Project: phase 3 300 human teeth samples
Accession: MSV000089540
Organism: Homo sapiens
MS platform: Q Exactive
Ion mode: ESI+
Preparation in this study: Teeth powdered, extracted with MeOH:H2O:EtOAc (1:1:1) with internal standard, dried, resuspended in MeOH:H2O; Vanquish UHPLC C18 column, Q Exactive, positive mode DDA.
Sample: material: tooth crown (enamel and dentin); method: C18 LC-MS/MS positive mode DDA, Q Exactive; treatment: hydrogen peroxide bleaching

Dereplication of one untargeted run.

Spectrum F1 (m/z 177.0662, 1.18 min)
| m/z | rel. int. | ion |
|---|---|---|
| 80.0497 | 43 | C5H6N+ (C4H3NO2 lost) |
| 93.0450 | 20 | C5H5N2+ (C4H4O2 lost) |
| 95.0604 | 31 | C5H7N2+ (C4H2O2 lost) |
| 106.0654 | 18 | C7H8N+ (C2HNO2 lost) |
| 108.0447 | 99 | C6H6NO+ (C3H3NO lost) |
| 109.0761 | 142 |  |
| 124.0394 | 24 | C6H6NO2+ (C3H3N lost) |
| 128.9509 | 28 |  |
| 134.0603 | 52 | C8H8NO+ (HNCO lost) |
| 136.0401 | 88 | C7H6NO2+ (C2H3N lost) |
| 146.0602 | 29 |  |
| 148.0634 | 58 | C8H8N2O+• |
| 149.0713 | 55 | C8H9N2O+ (CO lost) |
| 149.1073 | 24 |  |
| 159.0552 | 19 | C9H7N2O+ (H2O lost) |
| 159.0922 | 34 |  |
| 160.1122 | 57 |  |
| 177.0662 | 999 | C9H9N2O2+ precursor |
Result: Composition C9H9N2O2+; not identified further. Estimated probability 0.99.

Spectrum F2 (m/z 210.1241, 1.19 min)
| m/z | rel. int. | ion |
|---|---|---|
| 70.0655 | 115 | C4H8N+ (C6H8N2O2 lost) |
| 72.0812 | 89 | C4H10N+ (C6H6N2O2 lost) |
| 84.0808 | 42 | C5H10N+ (C5H6N2O2 lost) |
| 87.0441 | 37 | C4H7O2+ (C6H9N3 lost) |
| 105.0336 | 49 | C7H5O+ (C3H11N3O lost) |
| 112.0395 | 120 | C5H6NO2+ (C5H10N2 lost) |
| 136.0760 | 34 | C8H10NO+ (C2H6N2O lost) |
| 137.1082 | 36 | C8H13N2+ (C2H3NO2 lost) |
| 138.0924 | 25 | C8H12NO+ (C2H4N2O lost) |
| 149.0601 | 88 | C9H9O2+ (CH7N3 lost) |
| 150.0911 | 26 | C9H12NO+ (CH4N2O lost) |
| 153.1028 | 90 | C8H13N2O+ (C2H3NO lost) |
| 165.1026 | 395 | C9H13N2O+ (CH3NO lost) |
| 179.0825 | 27 | C9H11N2O2+ (CH5N lost) |
| 193.0976 | 426 | C10H13N2O2+ (NH3 lost) |
| 193.1337 | 36 |  |
| 194.1012 | 31 |  |
| 210.1242 | 999 | C10H16N3O2+ precursor |
Result: Composition C10H16N3O2+; not identified further. Estimated probability 0.97.

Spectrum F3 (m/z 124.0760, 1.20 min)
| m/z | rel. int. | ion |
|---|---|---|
| 56.0500 | 34 | C3H6N+ (C4H4O lost) |
| 68.0498 | 53 | C4H6N+ (C3H4O lost) |
| 79.0545 | 59 | C6H7+ (CH3NO lost) |
| 80.0498 | 35 | C5H6N+ (C2H4O lost) |
| 81.0702 | 78 | C6H9+ (HNCO lost) |
| 82.0654 | 154 | C5H8N+ (C2H2O lost) |
| 96.0438 | 21 | C5H6NO+ (C2H4 lost) |
| 96.0810 | 95 | C6H10N+ (CO lost) |
| 97.0762 | 33 |  |
| 106.0650 | 21 | C7H8N+ (H2O lost) |
| 108.0446 | 36 | C6H6NO+ (CH4 lost) |
| 124.0760 | 999 | C7H10NO+ precursor |
Result: Composition C7H10NO+; not identified further. Estimated probability 1.00.

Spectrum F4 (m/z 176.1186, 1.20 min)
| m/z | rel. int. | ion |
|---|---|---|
| 65.0064 | 8 |  |
| 70.0654 | 14 | C4H8N+ (C6H6N2 lost) |
| 95.0608 | 43 | C5H7N2+ (C5H7N lost) |
| 96.0446 | 9 |  |
| 106.0649 | 11 | C7H8N+ (C3H6N2 lost) |
| 108.0441 | 11 |  |
| 109.0764 | 62 | C6H9N2+ (C4H5N lost) |
| 120.0815 | 9 | C8H10N+ (C2H4N2 lost) |
| 124.0400 | 17 |  |
| 126.9328 | 9 |  |
| 128.9513 | 12 |  |
| 131.0607 | 12 | C8H7N2+ (C2H7N lost) |
| 133.0636 | 12 | C7H7N3+• |
| 148.0629 | 11 |  |
| 159.0559 | 19 |  |
| 159.0925 | 12 | C10H11N2+ (NH3 lost) |
| 176.1188 | 999 | C10H14N3+ precursor |
Result: Composition C10H14N3+; not identified further. Estimated probability 0.97.

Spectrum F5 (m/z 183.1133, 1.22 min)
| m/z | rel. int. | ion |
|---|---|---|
| 70.0655 | 305 | C4H8N+ (C5H7NO2 lost) |
| 72.0812 | 97 | C4H10N+ (C5H5NO2 lost) |
| 82.0654 | 120 | C5H8N+ (C4H7NO2 lost) |
| 84.0809 | 179 | C5H10N+ (C4H5NO2 lost) |
| 84.9598 | 134 |  |
| 98.0605 | 136 | C5H8NO+ (C4H7NO lost) |
| 109.0650 | 125 | C7H9O+ (C2H6N2O lost) |
| 114.0916 | 999 | C6H12NO+ (C3H3NO lost) |
| 115.0869 | 338 | C5H11N2O+ (C4H4O lost) |
| 126.0920 | 172 | C7H12NO+ (C2H3NO lost) |
| 139.0869 | 102 | C7H11N2O+ (C2H4O lost) |
| 140.0709 | 130 | C7H10NO2+ (C2H5N lost) |
| 140.1071 | 166 | C8H14NO+ (HNCO lost) |
| 153.0667 | 175 | C7H9N2O2+ (C2H6 lost) |
| 154.0868 | 113 | C8H12NO2+ (CH3N lost) |
| 167.0818 | 184 | C8H11N2O2+ (CH4 lost) |
| 167.1187 | 102 |  |
| 168.1019 | 348 |  |
Result: Tentative composition C9H15N2O2+. Estimated probability 0.65.

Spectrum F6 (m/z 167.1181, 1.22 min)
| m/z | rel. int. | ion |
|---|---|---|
| 70.0655 | 206 | C4H8N+ (C5H7NO lost) |
| 81.0701 | 326 | C6H9+ (C3H6N2O lost) |
| 100.1121 | 133 | C6H14N+ (C3HNO lost) |
| 109.0650 | 999 | C7H9O+ (C2H6N2 lost) |
| 111.0443 | 302 |  |
| 113.0714 | 133 | C5H9N2O+ (C4H6 lost) |
| 123.0807 | 437 | C8H11O+ (CH4N2 lost) |
| 124.0761 | 307 | C7H10NO+ (C2H5N lost) |
| 124.0862 | 79 |  |
| 126.0554 | 67 |  |
| 127.0756 | 99 |  |
| 127.0866 | 111 | C6H11N2O+ (C3H4 lost) |
| 138.1030 | 127 |  |
| 141.1389 | 83 |  |
| 151.0757 | 126 |  |
| 151.0867 | 82 | C8H11N2O+ (CH4 lost) |
| 152.0705 | 257 |  |
| 152.1073 | 84 |  |
Result: Composition C9H15N2O+; not identified further. Estimated probability 0.98.

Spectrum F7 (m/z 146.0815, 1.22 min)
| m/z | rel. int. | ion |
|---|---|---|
| 53.0392 | 52 | C4H5+ (C2H7NO3 lost) |
| 55.0548 | 33 |  |
| 70.0655 | 999 | C4H8N+ (C2H4O3 lost) |
| 85.0650 | 203 | C5H9O+ (CH3NO2 lost) |
| 87.0680 | 39 |  |
| 96.0445 | 44 | C5H6NO+ (CH6O2 lost) |
| 102.0915 | 423 | C5H12NO+ (CO2 lost) |
| 114.0553 | 468 | C5H8NO2+ (CH4O lost) |
| 128.0709 | 25 |  |
| 146.0811 | 44 | C6H12NO3+ precursor |
Result: Composition C6H12NO3+; not identified further. Estimated probability 1.00.

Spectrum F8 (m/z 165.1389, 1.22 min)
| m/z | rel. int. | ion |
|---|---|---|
| 70.0654 | 22 |  |
| 82.0654 | 30 |  |
| 94.0650 | 42 | C6H8N+ (C4H9N lost) |
| 108.0810 | 36 |  |
| 120.0809 | 54 | C8H10N+ (C2H7N lost) |
| 147.0555 | 27 |  |
| 148.0762 | 97 |  |
| 148.1124 | 999 | C10H14N+ (NH3 lost) |
| 149.1157 | 52 |  |
| 165.1389 | 496 | C10H17N2+ precursor |
Result: Composition C10H17N2+; not identified further. Estimated probability 1.00.

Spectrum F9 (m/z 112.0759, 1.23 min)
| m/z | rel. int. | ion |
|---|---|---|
| 55.0548 | 194 | C4H7+ (C2H3NO lost) |
| 57.0704 | 92 | C4H9+ (C2HNO lost) |
| 58.0292 | 292 | C2H4NO+ (C4H6 lost) |
| 69.0703 | 133 | C5H9+ (HNCO lost) |
| 70.0655 | 831 | C4H8N+ (C2H2O lost) |
| 71.0859 | 52 |  |
| 72.0449 | 88 | C3H6NO+ (C3H4 lost) |
| 72.0812 | 154 |  |
| 72.9376 | 65 |  |
| 79.0541 | 54 |  |
| 83.0494 | 999 | C5H7O+ (CH3N lost) |
| 96.0809 | 138 |  |
Result: Composition C6H10NO+; not identified further. Estimated probability 1.00.
Chance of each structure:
- 0.06 3-methyl-N-methylidenebut-2-enamide, C=NC(=O)C=C(C)C as [M+H]+
- 0.04 N-(hydroxymethyl)-3-methylbut-2-enamide, CC(C)=CC(=O)NCO as [M+H-H2O]+
- 0.90 other

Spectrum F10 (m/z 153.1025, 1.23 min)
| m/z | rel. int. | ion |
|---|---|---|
| 70.0655 | 40 |  |
| 82.0291 | 46 | C4H4NO+ (C4H9N lost) |
| 84.0811 | 180 | C5H10N+ (C3H3NO lost) |
| 85.0763 | 22 |  |
| 85.0842 | 24 |  |
| 95.0858 | 39 |  |
| 96.0809 | 193 | C6H10N+ (C2H3NO lost) |
| 110.0605 | 21 |  |
| 110.0967 | 43 | C7H12N+ (HNCO lost) |
| 113.1076 | 999 |  |
| 114.1110 | 21 |  |
| 127.0869 | 296 | C6H11N2O+ (C2H2 lost) |
| 128.0902 | 34 |  |
| 136.0765 | 24 |  |
| 138.0919 | 232 |  |
Result: Tentative composition C8H13N2O+. Estimated probability 0.71.

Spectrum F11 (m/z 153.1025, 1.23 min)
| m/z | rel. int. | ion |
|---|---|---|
| 69.0701 | 26 |  |
| 70.0656 | 110 | C4H8N+ (C4H5NO lost) |
| 72.0812 | 24 |  |
| 84.0810 | 595 | C5H10N+ (C3H3NO lost) |
| 85.0765 | 29 |  |
| 93.0700 | 40 |  |
| 94.0653 | 25 |  |
| 96.0810 | 69 | C6H10N+ (C2H3NO lost) |
| 108.0810 | 51 | C7H10N+ (CH3NO lost) |
| 110.0604 | 41 | C6H8NO+ (C2H5N lost) |
| 111.0806 | 23 |  |
| 112.0761 | 44 | C6H10NO+ (C2H3N lost) |
| 113.1076 | 417 |  |
| 125.1077 | 23 |  |
| 126.0915 | 48 | C7H12NO+ (HCN lost) |
| 127.0869 | 999 | C6H11N2O+ (C2H2 lost) |
| 136.0766 | 101 | C8H10NO+ (NH3 lost) |
| 153.1026 | 647 | C8H13N2O+ precursor |
Result: Tentative composition C8H13N2O+. Estimated probability 0.81.

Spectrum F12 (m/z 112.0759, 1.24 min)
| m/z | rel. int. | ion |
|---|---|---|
| 53.9481 | 31 |  |
| 55.0548 | 119 | C4H7+ (C2H3NO lost) |
| 57.0704 | 54 | C4H9+ (C2HNO lost) |
| 58.0293 | 187 | C2H4NO+ (C4H6 lost) |
| 68.0080 | 37 |  |
| 68.0581 | 33 |  |
| 69.0703 | 140 | C5H9+ (HNCO lost) |
| 70.0655 | 999 | C4H8N+ (C2H2O lost) |
| 71.0860 | 49 |  |
| 72.0811 | 133 |  |
| 72.9375 | 80 |  |
| 79.0552 | 46 |  |
| 83.0493 | 872 | C5H7O+ (CH3N lost) |
| 96.0446 | 68 | C5H6NO+ (CH4 lost) |
| 96.0522 | 59 |  |
| 96.0808 | 152 |  |
| 97.0648 | 70 |  |
Result: Composition C6H10NO+; not identified further. Estimated probability 1.00.

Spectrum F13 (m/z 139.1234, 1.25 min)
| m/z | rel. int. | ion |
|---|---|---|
| 54.0418 | 6 |  |
| 68.0498 | 12 | C4H6N+ (C4H9N lost) |
| 72.0894 | 7 |  |
| 82.0294 | 13 |  |
| 83.0606 | 37 | C4H7N2+ (C4H8 lost) |
| 84.0809 | 17 | C5H10N+ (C3H5N lost) |
| 88.9514 | 8 |  |
| 94.0652 | 16 | C6H8N+ (C2H7N lost) |
| 96.0684 | 15 |  |
| 96.0809 | 117 | C6H10N+ (C2H5N lost) |
| 97.0764 | 37 | C5H9N2+ (C3H6 lost) |
| 110.0611 | 7 |  |
| 110.0959 | 10 | C7H12N+ (CH3N lost) |
| 111.0917 | 13 | C6H11N2+ (C2H4 lost) |
| 112.0760 | 18 |  |
| 122.0601 | 10 |  |
| 139.1234 | 999 | C8H15N2+ precursor |
Result: Composition C8H15N2+; not identified further. Estimated probability 0.93.

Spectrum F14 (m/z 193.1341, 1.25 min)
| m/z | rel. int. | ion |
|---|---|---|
| 68.0498 | 54 | C4H6N+ (C7H11NO lost) |
| 70.0655 | 209 | C4H8N+ (C7H9NO lost) |
| 98.0602 | 61 | C5H8NO+ (C6H9N lost) |
| 105.0698 | 33 |  |
| 123.0920 | 380 | C7H11N2+ (C4H6O lost) |
| 126.9708 | 27 |  |
| 133.1019 | 41 | C10H13+ (CH4N2O lost) |
| 148.0765 | 37 | C9H10NO+ (C2H7N lost) |
| 148.1126 | 61 | C10H14N+ (CH3NO lost) |
| 149.1085 | 41 | C9H13N2+ (C2H4O lost) |
| 151.0867 | 42 | C8H11N2O+ (C3H6 lost) |
| 158.0965 | 29 |  |
| 164.1074 | 118 | C10H14NO+ (CH3N lost) |
| 165.1027 | 154 | C9H13N2O+ (C2H4 lost) |
| 175.0868 | 32 |  |
| 175.1236 | 43 | C11H15N2+ (H2O lost) |
| 176.1073 | 827 | C11H14NO+ (NH3 lost) |
| 193.1341 | 999 | C11H17N2O+ precursor |
Result: Composition C11H17N2O+; not identified further. Estimated probability 0.96.

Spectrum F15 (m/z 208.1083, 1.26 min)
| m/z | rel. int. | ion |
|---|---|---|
| 70.0656 | 276 | C4H8N+ (C6H6N2O2 lost) |
| 83.0606 | 98 | C4H7N2+ (C6H7NO2 lost) |
| 84.0810 | 108 | C5H10N+ (C5H4N2O2 lost) |
| 108.0445 | 66 | C6H6NO+ (C4H8N2O lost) |
| 109.0762 | 691 | C6H9N2+ (C4H5NO2 lost) |
| 110.0608 | 82 | C6H8NO+ (C4H6N2O lost) |
| 137.0711 | 74 | C7H9N2O+ (C3H5NO lost) |
| 148.1122 | 94 |  |
| 163.0867 | 346 | C9H11N2O+ (CH3NO lost) |
| 163.1230 | 229 |  |
| 176.1067 | 203 |  |
| 180.1134 | 950 | C9H14N3O+ (CO lost) |
| 181.1698 | 287 |  |
| 189.1026 | 83 |  |
| 190.1228 | 283 |  |
| 191.0815 | 232 | C10H11N2O2+ (NH3 lost) |
| 191.1178 | 242 |  |
| 208.1096 | 999 | C10H14N3O2+ precursor |
Result: Composition C10H14N3O2+; not identified further. Estimated probability 0.97.

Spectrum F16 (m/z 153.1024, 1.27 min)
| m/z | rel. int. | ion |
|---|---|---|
| 70.0656 | 17 | C4H8N+ (C4H5NO lost) |
| 84.0810 | 107 | C5H10N+ (C3H3NO lost) |
| 95.0491 | 23 | C6H7O+ (C2H6N2 lost) |
| 108.0809 | 21 | C7H10N+ (CH3NO lost) |
| 110.0600 | 14 | C6H8NO+ (C2H5N lost) |
| 112.0755 | 28 | C6H10NO+ (C2H3N lost) |
| 125.1072 | 23 | C7H13N2+ (CO lost) |
| 127.0867 | 48 | C6H11N2O+ (C2H2 lost) |
| 136.0394 | 20 |  |
| 136.0764 | 32 | C8H10NO+ (NH3 lost) |
| 153.1024 | 999 | C8H13N2O+ precursor |
Result: Composition C8H13N2O+; not identified further. Estimated probability 1.00.

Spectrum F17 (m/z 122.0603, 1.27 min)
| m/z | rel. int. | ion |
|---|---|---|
| 56.9509 | 7 |  |
| 75.8846 | 8 |  |
| 79.0544 | 30 | C6H7+ (HNCO lost) |
| 94.0653 | 22 | C6H8N+ (CO lost) |
| 96.0446 | 18 | C5H6NO+ (C2H2 lost) |
| 104.0496 | 195 | C7H6N+ (H2O lost) |
| 105.0339 | 39 | C7H5O+ (NH3 lost) |
| 105.0699 | 13 |  |
| 109.8455 | 9 |  |
| 122.0604 | 999 | C7H8NO+ precursor |
Result: Composition C7H8NO+; not identified further. Estimated probability 1.00.

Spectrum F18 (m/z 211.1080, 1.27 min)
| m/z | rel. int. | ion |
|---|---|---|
| 70.0654 | 137 | C4H8N+ (C6H7NO3 lost) |
| 72.0810 | 81 | C4H10N+ (C6H5NO3 lost) |
| 86.0602 | 58 | C4H8NO+ (C6H7NO2 lost) |
| 105.0338 | 276 | C7H5O+ (C3H10N2O2 lost) |
| 112.0395 | 46 | C5H6NO2+ (C5H9NO lost) |
| 114.0910 | 43 | C6H12NO+ (C4H3NO2 lost) |
| 139.0870 | 39 | C7H11N2O+ (C3H4O2 lost) |
| 149.0600 | 522 | C9H9O2+ (CH6N2O lost) |
| 151.0869 | 44 | C8H11N2O+ (C2H4O2 lost) |
| 152.0715 | 47 | C8H10NO2+ (C2H5NO lost) |
| 165.1024 | 195 | C9H13N2O+ (CH2O2 lost) |
| 166.0865 | 53 | C9H12NO2+ (CH3NO lost) |
| 179.1179 | 47 |  |
| 183.1135 | 59 | C9H15N2O2+ (CO lost) |
| 193.0977 | 133 | C10H13N2O2+ (H2O lost) |
| 193.1346 | 143 |  |
| 194.0818 | 58 | C10H12NO3+ (NH3 lost) |
| 211.1083 | 999 | C10H15N2O3+ precursor |
Result: Likely formula C10H14N2O3 ([M+H]+, ion C10H15N2O3+). Estimated probability 0.72.

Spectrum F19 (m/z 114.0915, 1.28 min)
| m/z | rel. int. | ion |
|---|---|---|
| 50.9093 | 79 |  |
| 57.0342 | 90 | C3H5O+ (C3H7N lost) |
| 57.0704 | 999 | C4H9+ (C2H3NO lost) |
| 58.0293 | 561 | C2H4NO+ (C4H8 lost) |
| 70.0654 | 104 | C4H8N+ (C2H4O lost) |
| 71.0686 | 101 |  |
| 72.0811 | 125 | C4H10N+ (C2H2O lost) |
| 74.0604 | 281 | C3H8NO+ (C3H4 lost) |
| 85.0648 | 172 | C5H9O+ (CH3N lost) |
| 95.9481 | 83 |  |
| 97.0647 | 131 | C6H9O+ (NH3 lost) |
| 98.0964 | 198 |  |
Result: Composition C6H12NO+; not identified further. Estimated probability 1.00.

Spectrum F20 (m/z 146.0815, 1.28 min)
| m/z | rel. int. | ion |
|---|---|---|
| 53.0391 | 52 | C4H5+ (C2H7NO3 lost) |
| 55.0548 | 35 |  |
| 70.0655 | 999 | C4H8N+ (C2H4O3 lost) |
| 71.0688 | 65 |  |
| 85.0650 | 218 | C5H9O+ (CH3NO2 lost) |
| 87.0682 | 45 |  |
| 96.0445 | 43 | C5H6NO+ (CH6O2 lost) |
| 102.0915 | 448 | C5H12NO+ (CO2 lost) |
| 103.0949 | 43 |  |
| 114.0552 | 423 | C5H8NO2+ (CH4O lost) |
| 115.0585 | 49 |  |
| 128.0710 | 27 |  |
| 146.0821 | 31 | C6H12NO3+ precursor |
Result: Composition C6H12NO3+; not identified further. Estimated probability 1.00.

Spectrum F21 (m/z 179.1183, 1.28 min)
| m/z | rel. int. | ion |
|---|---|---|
| 70.0654 | 54 | C4H8N+ (C6H7NO lost) |
| 105.0338 | 75 | C7H5O+ (C3H10N2 lost) |
| 105.0701 | 757 | C8H9+ (C2H6N2O lost) |
| 106.0732 | 47 |  |
| 109.0763 | 31 |  |
| 111.0919 | 81 | C6H11N2+ (C4H4O lost) |
| 122.0967 | 999 | C8H12N+ (C2H3NO lost) |
| 123.1004 | 31 |  |
| 134.0602 | 40 |  |
| 134.0966 | 31 |  |
| 137.0711 | 31 |  |
| 147.0553 | 56 |  |
| 151.0867 | 53 | C8H11N2O+ (C2H4 lost) |
| 160.0757 | 37 |  |
| 161.1072 | 47 | C10H13N2+ (H2O lost) |
| 162.0550 | 44 |  |
| 162.0919 | 38 |  |
| 179.1180 | 553 | C10H15N2O+ precursor |
Result: Composition C10H15N2O+; not identified further. Estimated probability 1.00.

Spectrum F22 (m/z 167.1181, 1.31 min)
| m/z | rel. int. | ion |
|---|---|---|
| 70.0656 | 120 | C4H8N+ (C5H7NO lost) |
| 81.0702 | 246 | C6H9+ (C3H6N2O lost) |
| 84.0810 | 48 | C5H10N+ (C4H5NO lost) |
| 95.0493 | 83 | C6H7O+ (C3H8N2 lost) |
| 99.0918 | 84 | C5H11N2+ (C4H4O lost) |
| 109.0651 | 999 | C7H9O+ (C2H6N2 lost) |
| 110.0601 | 113 | C6H8NO+ (C3H7N lost) |
| 111.0442 | 314 |  |
| 122.0966 | 64 | C8H12N+ (CH3NO lost) |
| 123.0809 | 381 | C8H11O+ (CH4N2 lost) |
| 124.0763 | 211 | C7H10NO+ (C2H5N lost) |
| 127.0757 | 138 |  |
| 137.0713 | 71 | C7H9N2O+ (C2H6 lost) |
| 140.1072 | 52 | C8H14NO+ (HCN lost) |
| 150.0918 | 279 | C9H12NO+ (NH3 lost) |
| 151.0760 | 61 |  |
| 151.0863 | 69 | C8H11N2O+ (CH4 lost) |
| 152.0710 | 368 |  |
Result: Composition C9H15N2O+; not identified further. Estimated probability 0.97.

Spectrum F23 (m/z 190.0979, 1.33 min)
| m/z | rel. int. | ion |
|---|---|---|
| 70.0656 | 103 | C4H8N+ (C6H4N2O lost) |
| 86.0966 | 57 |  |
| 95.0605 | 31 |  |
| 107.0495 | 57 | C7H7O+ (C3H5N3 lost) |
| 120.0811 | 917 | C8H10N+ (C2H2N2O lost) |
| 121.0844 | 37 |  |
| 123.0920 | 65 | C7H11N2+ (C3HNO lost) |
| 127.0757 | 43 |  |
| 134.0968 | 62 | C9H12N+ (CN2O lost) |
| 147.0919 | 40 | C9H11N2+ (HNCO lost) |
| 148.0863 | 32 |  |
| 150.1163 | 31 |  |
| 155.0707 | 37 |  |
| 162.1029 | 139 | C9H12N3+ (CO lost) |
| 163.0867 | 74 | C9H11N2O+ (HCN lost) |
| 173.0706 | 40 | C10H9N2O+ (NH3 lost) |
| 173.1077 | 60 |  |
| 190.0980 | 999 | C10H12N3O+ precursor |
Result: Composition C10H12N3O+; not identified further. Estimated probability 0.90.

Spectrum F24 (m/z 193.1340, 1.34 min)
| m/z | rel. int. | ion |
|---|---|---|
| 70.0654 | 100 | C4H8N+ (C7H9NO lost) |
| 80.0496 | 30 | C5H6N+ (C6H11NO lost) |
| 82.0652 | 44 | C5H8N+ (C6H9NO lost) |
| 99.0914 | 43 | C5H11N2+ (C6H6O lost) |
| 109.0762 | 31 | C6H9N2+ (C5H8O lost) |
| 123.0918 | 172 | C7H11N2+ (C4H6O lost) |
| 133.1016 | 48 | C10H13+ (CH4N2O lost) |
| 148.0757 | 47 | C9H10NO+ (C2H7N lost) |
| 148.1133 | 31 | C10H14N+ (CH3NO lost) |
| 149.0715 | 147 | C8H9N2O+ (C3H8 lost) |
| 149.1076 | 81 | C9H13N2+ (C2H4O lost) |
| 151.0868 | 100 | C8H11N2O+ (C3H6 lost) |
| 164.1070 | 113 | C10H14NO+ (CH3N lost) |
| 165.1021 | 70 | C9H13N2O+ (C2H4 lost) |
| 175.0870 | 56 |  |
| 175.1234 | 40 | C11H15N2+ (H2O lost) |
| 176.1073 | 625 | C11H14NO+ (NH3 lost) |
| 193.1339 | 999 | C11H17N2O+ precursor |
Result: Composition C11H17N2O+; not identified further. Estimated probability 0.96.

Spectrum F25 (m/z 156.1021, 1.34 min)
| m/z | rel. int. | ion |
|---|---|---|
| 70.0655 | 130 | C4H8N+ (C4H6O2 lost) |
| 84.0446 | 81 | C4H6NO+ (C4H8O lost) |
| 86.0966 | 490 | C5H12N+ (C3H2O2 lost) |
| 95.0856 | 94 | C7H11+ (CH3NO2 lost) |
| 96.0446 | 61 | C5H6NO+ (C3H8O lost) |
| 96.0807 | 81 | C6H10N+ (C2H4O2 lost) |
| 97.0649 | 101 | C6H9O+ (C2H5NO lost) |
| 99.0443 | 51 | C5H7O2+ (C3H7N lost) |
| 109.0651 | 96 | C7H9O+ (CH5NO lost) |
| 110.0966 | 80 | C7H12N+ (CH2O2 lost) |
| 111.0807 | 66 | C7H11O+ (CH3NO lost) |
| 113.1075 | 90 |  |
| 124.0760 | 86 | C7H10NO+ (CH4O lost) |
| 128.1073 | 157 | C7H14NO+ (CO lost) |
| 137.0601 | 105 |  |
| 138.0916 | 293 | C8H12NO+ (H2O lost) |
| 139.0760 | 99 | C8H11O2+ (NH3 lost) |
| 156.1022 | 999 | C8H14NO2+ precursor |
Result: Composition C8H14NO2+; not identified further. Estimated probability 1.00.

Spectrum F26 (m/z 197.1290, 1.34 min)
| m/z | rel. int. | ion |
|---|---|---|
| 69.0451 | 113 | C3H5N2+ (C7H12O2 lost) |
| 70.0655 | 345 | C4H8N+ (C6H9NO2 lost) |
| 84.0809 | 233 | C5H10N+ (C5H7NO2 lost) |
| 98.0599 | 105 | C5H8NO+ (C5H9NO lost) |
| 108.0446 | 103 | C6H6NO+ (C4H11NO lost) |
| 127.0869 | 103 | C6H11N2O+ (C4H6O lost) |
| 137.1080 | 145 | C8H13N2+ (C2H4O2 lost) |
| 138.0191 | 144 |  |
| 138.0917 | 604 | C8H12NO+ (C2H5NO lost) |
| 151.0869 | 120 | C8H11N2O+ (C2H6O lost) |
| 152.0712 | 120 | C8H10NO2+ (C2H7N lost) |
| 152.1072 | 160 | C9H14NO+ (CH3NO lost) |
| 155.1183 | 111 | C8H15N2O+ (C2H2O lost) |
| 166.0865 | 106 | C9H12NO2+ (CH5N lost) |
| 179.0819 | 227 |  |
| 179.1181 | 464 | C10H15N2O+ (H2O lost) |
| 180.1017 | 265 | C10H14NO2+ (NH3 lost) |
| 197.1289 | 999 | C10H17N2O2+ precursor |
Result: Composition C10H17N2O2+; not identified further. May be an in-source fragment. Estimated probability 0.99.

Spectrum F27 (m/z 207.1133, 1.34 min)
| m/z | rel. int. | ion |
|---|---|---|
| 70.0655 | 248 | C4H8N+ (C7H7NO2 lost) |
| 82.0653 | 53 | C5H8N+ (C6H7NO2 lost) |
| 94.0290 | 87 | C5H4NO+ (C6H11NO lost) |
| 100.0758 | 66 | C5H10NO+ (C6H5NO lost) |
| 109.0763 | 201 | C6H9N2+ (C5H6O2 lost) |
| 117.1022 | 118 |  |
| 147.0809 | 56 | C10H11O+ (CH4N2O lost) |
| 149.0712 | 116 | C8H9N2O+ (C3H6O lost) |
| 163.0868 | 227 | C9H11N2O+ (C2H4O lost) |
| 164.0707 | 48 | C9H10NO2+ (C2H5N lost) |
| 164.1069 | 53 | C10H14NO+ (HNCO lost) |
| 180.1137 | 63 |  |
| 191.0820 | 999 | C10H11N2O2+ (CH4 lost) |
| 191.1175 | 137 |  |
| 192.0846 | 71 |  |
| 192.1385 | 65 |  |
| 193.0980 | 44 | C10H13N2O2+ (CH2 lost) |
| 193.1342 | 43 |  |
Result: Composition C11H15N2O2+; not identified further. Estimated probability 0.98.

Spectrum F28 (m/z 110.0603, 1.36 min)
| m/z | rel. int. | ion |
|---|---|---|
| 55.0547 | 18 | C4H7+ (C2HNO lost) |
| 65.0390 | 24 | C5H5+ (CH3NO lost) |
| 67.0421 | 21 |  |
| 67.0546 | 67 | C5H7+ (HNCO lost) |
| 68.9825 | 48 |  |
| 79.0183 | 10 |  |
| 79.0544 | 22 |  |
| 80.0497 | 43 | C5H6N+ (CH2O lost) |
| 81.0701 | 24 |  |
| 82.0140 | 27 |  |
| 82.0654 | 266 | C5H8N+ (CO lost) |
| 86.9929 | 54 |  |
| 87.0041 | 50 |  |
| 92.0494 | 14 | C6H6N+ (H2O lost) |
| 93.0334 | 11 | C6H5O+ (NH3 lost) |
| 100.0244 | 33 |  |
| 105.0036 | 23 |  |
| 110.0603 | 999 | C6H8NO+ precursor |
Result: Composition C6H8NO+; not identified further. Estimated probability 1.00.

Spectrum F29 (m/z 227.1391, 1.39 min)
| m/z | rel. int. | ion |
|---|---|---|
| 68.0497 | 45 | C4H6N+ (C7H13NO3 lost) |
| 70.0655 | 473 | C4H8N+ (C7H11NO3 lost) |
| 72.0811 | 166 | C4H10N+ (C7H9NO3 lost) |
| 86.0602 | 385 | C4H8NO+ (C7H11NO2 lost) |
| 86.0966 | 73 | C5H12N+ (C6H7NO3 lost) |
| 97.0648 | 72 | C6H9O+ (C5H10N2O2 lost) |
| 112.0758 | 42 | C6H10NO+ (C5H9NO2 lost) |
| 123.0811 | 39 | C8H11O+ (C3H8N2O2 lost) |
| 124.0759 | 74 | C7H10NO+ (C4H9NO2 lost) |
| 127.0870 | 364 | C6H11N2O+ (C5H8O2 lost) |
| 128.0905 | 53 |  |
| 155.0822 | 85 | C7H11N2O2+ (C4H8O lost) |
| 169.1339 | 160 | C9H17N2O+ (C2H2O2 lost) |
| 181.1338 | 35 | C10H17N2O+ (CH2O2 lost) |
| 182.1181 | 71 | C10H16NO2+ (CH3NO lost) |
| 199.1447 | 93 | C10H19N2O2+ (CO lost) |
| 209.1284 | 69 | C11H17N2O2+ (H2O lost) |
| 227.1394 | 999 | C11H19N2O3+ precursor |
Result: Likely formula C11H18N2O3 ([M+H]+, ion C11H19N2O3+). Estimated probability 0.92.
